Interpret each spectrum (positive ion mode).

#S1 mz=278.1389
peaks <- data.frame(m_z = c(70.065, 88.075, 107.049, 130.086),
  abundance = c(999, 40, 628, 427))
Ion formula C15H20NO4+; adduct and structure open. Retention 5.3 min.
Fragment ions: m/z 130.086 C6H12NO2+ loss of C9H8O2 | m/z 107.049 C7H7O+ loss of C8H13NO3 | m/z 88.075 C4H10NO+ loss of C11H10O3 | m/z 70.065 C4H8N+

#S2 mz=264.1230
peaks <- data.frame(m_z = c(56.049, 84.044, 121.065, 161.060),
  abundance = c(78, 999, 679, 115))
Ion formula C14H18NO4+; adduct and structure open. Retention 5.3 min.
Fragment ions: m/z 161.060 C10H9O2+ loss of C4H9NO2 | m/z 121.065 C8H9O+ loss of C6H9NO3 | m/z 84.044 C4H6NO+ loss of C10H12O3 | m/z 56.049 C3H6N+

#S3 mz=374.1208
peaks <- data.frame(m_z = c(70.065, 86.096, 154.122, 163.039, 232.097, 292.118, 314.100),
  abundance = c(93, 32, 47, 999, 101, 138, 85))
Ion formula C17H21NNaO7+; adduct and structure open. This ion alone may not settle the call. Retention 5.5 min.
Fragment ions: m/z 314.100 C15H17NNaO5+ loss of C2H4O2 | m/z 292.118 C15H18NO5+ loss of C2H3NaO2 | m/z 232.097 C13H14NO3+ loss of C4H7NaO4 | m/z 163.039 C9H7O3+ | m/z 154.122 C9H16NO+ | m/z 70.065 C4H8N+

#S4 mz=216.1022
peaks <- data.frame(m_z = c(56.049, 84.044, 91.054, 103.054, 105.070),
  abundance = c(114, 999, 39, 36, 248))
C13H14NO2+; most likely C13H13NO2 as [M+H]+. No structure assigned. Retention 5.4 min.
Fragment ions: m/z 105.070 C8H9+ loss of C5H5NO2 | m/z 84.044 C4H6NO+ loss of C9H8O | m/z 56.049 C3H6N+ loss of C10H8O2

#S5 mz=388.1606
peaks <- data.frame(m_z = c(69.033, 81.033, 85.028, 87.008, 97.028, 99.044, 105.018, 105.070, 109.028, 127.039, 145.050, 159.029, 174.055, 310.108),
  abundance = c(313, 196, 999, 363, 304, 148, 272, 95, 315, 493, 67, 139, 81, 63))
C17H26NO9+; most likely C17H22O9 as [M+NH4]+. No structure assigned. Retention 5.4 min.
Candidates for C17H22O9 [M+NH4]+, with the chance of each: O=C(O)CC(=O)OCC1OC(OCCc2ccccc2)C(O)C(O)C1O (in silico): 15% | other: 85%
Fragment ions: m/z 174.055 C10H8NO2+ | m/z 159.029 C6H7O5+ | m/z 145.050 C6H9O4+ | m/z 127.039 C6H7O3+ | m/z 109.028 C6H5O2+ | m/z 105.070 C8H9+ | m/z 105.018 C3H5O4+ | m/z 99.044 C5H7O2+ | m/z 97.028 C5H5O2+ | m/z 87.008 C3H3O3+ | m/z 85.028 C4H5O2+ | m/z 81.033 C5H5O+ | m/z 69.033 C4H5O+

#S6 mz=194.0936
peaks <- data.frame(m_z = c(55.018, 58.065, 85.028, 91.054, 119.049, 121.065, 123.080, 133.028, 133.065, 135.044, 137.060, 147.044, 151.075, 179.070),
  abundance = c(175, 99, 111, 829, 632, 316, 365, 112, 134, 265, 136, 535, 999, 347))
Formula only (level 4): ion C11H14O3+; adduct uncertain. Retention 5.2 min.
Fragment ions: m/z 179.070 C10H11O3+ loss of CH3 | m/z 151.075 C9H11O2+ loss of C2H3O | m/z 147.044 C9H7O2+ loss of C2H7O | m/z 137.060 C8H9O2+ loss of C3H5O | m/z 135.044 C8H7O2+ loss of C3H7O | m/z 133.065 C9H9O+ loss of C2H5O2 | m/z 133.028 C8H5O2+ loss of C3H9O | m/z 123.080 C8H11O+ loss of C3H3O2 | m/z 121.065 C8H9O+ loss of C3H5O2 | m/z 119.049 C8H7O+ loss of C3H7O2 | m/z 91.054 C7H7+ loss of C4H7O3 | m/z 85.028 C4H5O2+ loss of C7H9O | m/z 55.018 C3H3O+ loss of C8H11O2

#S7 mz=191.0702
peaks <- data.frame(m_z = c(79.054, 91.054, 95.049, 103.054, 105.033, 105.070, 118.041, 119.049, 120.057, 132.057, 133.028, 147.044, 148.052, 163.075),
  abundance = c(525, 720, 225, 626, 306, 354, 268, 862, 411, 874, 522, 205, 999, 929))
Ion formula C11H11O3+; adduct and structure open. Retention 5.3 min.
Fragment ions: m/z 163.075 C10H11O2+ loss of CO | m/z 148.052 C9H8O2+• | m/z 147.044 C9H7O2+ loss of C2H4O | m/z 133.028 C8H5O2+ loss of C3H6O | m/z 132.057 C9H8O+• | m/z 120.057 C8H8O+• | m/z 119.049 C8H7O+ loss of C3H4O2 | m/z 118.041 C8H6O+• | m/z 105.070 C8H9+ loss of C3H2O3 | m/z 105.033 C7H5O+ loss of C4H6O2 | m/z 103.054 C8H7+ loss of C3H4O3 | m/z 95.049 C6H7O+ loss of C5H4O2 | m/z 91.054 C7H7+ loss of C4H4O3 | m/z 79.054 C6H7+ loss of C5H4O3

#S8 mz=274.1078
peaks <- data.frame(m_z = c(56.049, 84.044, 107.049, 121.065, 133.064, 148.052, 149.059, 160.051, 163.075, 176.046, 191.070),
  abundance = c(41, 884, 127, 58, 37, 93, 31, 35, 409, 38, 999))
C15H16NO4+; most likely C15H15NO4 as [M+H]+. No structure assigned. Retention 5.3 min.
Fragment ions: m/z 191.070 C11H11O3+ loss of C4H5NO | m/z 163.075 C10H11O2+ loss of C5H5NO2 | m/z 121.065 C8H9O+ loss of C7H7NO3 | m/z 107.049 C7H7O+ loss of C8H9NO3 | m/z 84.044 C4H6NO+ loss of C11H10O3 | m/z 56.049 C3H6N+

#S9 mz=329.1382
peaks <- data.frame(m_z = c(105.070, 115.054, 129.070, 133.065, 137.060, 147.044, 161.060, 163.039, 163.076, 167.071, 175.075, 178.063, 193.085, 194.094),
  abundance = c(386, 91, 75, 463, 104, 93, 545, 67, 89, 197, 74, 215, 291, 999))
Ion formula C19H21O5+; adduct and structure open. Retention 5.1 min.
Fragment ions: m/z 194.094 C11H14O3+• | m/z 193.085 C11H13O3+ loss of C8H8O2 | m/z 178.063 C10H10O3+• | m/z 175.075 C11H11O2+ loss of C8H10O3 | m/z 167.071 C9H11O3+ loss of C10H10O2 | m/z 163.076 C10H11O2+ loss of C9H10O3 | m/z 163.039 C9H7O3+ loss of C10H14O2 | m/z 161.060 C10H9O2+ loss of C9H12O3 | m/z 147.044 C9H7O2+ loss of C10H14O3 | m/z 137.060 C8H9O2+ loss of C11H12O3 | m/z 133.065 C9H9O+ loss of C10H12O4 | m/z 129.070 C10H9+ | m/z 115.054 C9H7+ | m/z 105.070 C8H9+

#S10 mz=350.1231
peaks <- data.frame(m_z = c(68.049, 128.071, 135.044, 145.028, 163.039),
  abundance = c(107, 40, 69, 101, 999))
Ion formula C17H20NO7+; adduct and structure open. Retention 5.5 min.
Fragment ions: m/z 163.039 C9H7O3+ loss of C8H13NO4 | m/z 145.028 C9H5O2+ | m/z 135.044 C8H7O2+ | m/z 128.071 C6H10NO2+ | m/z 68.049 C4H6N+

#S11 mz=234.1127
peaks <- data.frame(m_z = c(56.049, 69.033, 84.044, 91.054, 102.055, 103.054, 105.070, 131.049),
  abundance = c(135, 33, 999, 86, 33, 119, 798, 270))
C13H16NO3+; most likely C13H15NO3 as [M+H]+. No structure assigned. Retention 5.3 min.
Fragment ions: m/z 131.049 C9H7O+ loss of C4H9NO2 | m/z 105.070 C8H9+ loss of C5H7NO3 | m/z 103.054 C8H7+ loss of C5H9NO3 | m/z 91.054 C7H7+ loss of C6H9NO3 | m/z 84.044 C4H6NO+ loss of C9H10O2 | m/z 56.049 C3H6N+ loss of C10H10O3

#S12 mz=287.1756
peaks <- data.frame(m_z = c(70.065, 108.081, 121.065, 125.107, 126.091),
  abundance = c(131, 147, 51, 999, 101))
C17H23N2O2+; most likely C17H22N2O2 as [M+H]+. No structure assigned. Retention 5.5 min.
Fragment ions: m/z 126.091 C7H12NO+ loss of C10H11NO | m/z 125.107 C7H13N2+ loss of C10H10O2 | m/z 121.065 C8H9O+ loss of C9H14N2O | m/z 108.081 C7H10N+ loss of C10H13NO2 | m/z 70.065 C4H8N+

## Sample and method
Sample origin: Piper
Mass spectrometer: Orbitrap ID-X
Preparation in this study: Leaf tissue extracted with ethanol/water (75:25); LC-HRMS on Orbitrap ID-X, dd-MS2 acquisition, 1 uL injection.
Material: leaf
Method: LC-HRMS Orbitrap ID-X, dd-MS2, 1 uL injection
Extract: ethanol/water 75:25
Dataset: Piper Plants LC-HRMS Screening
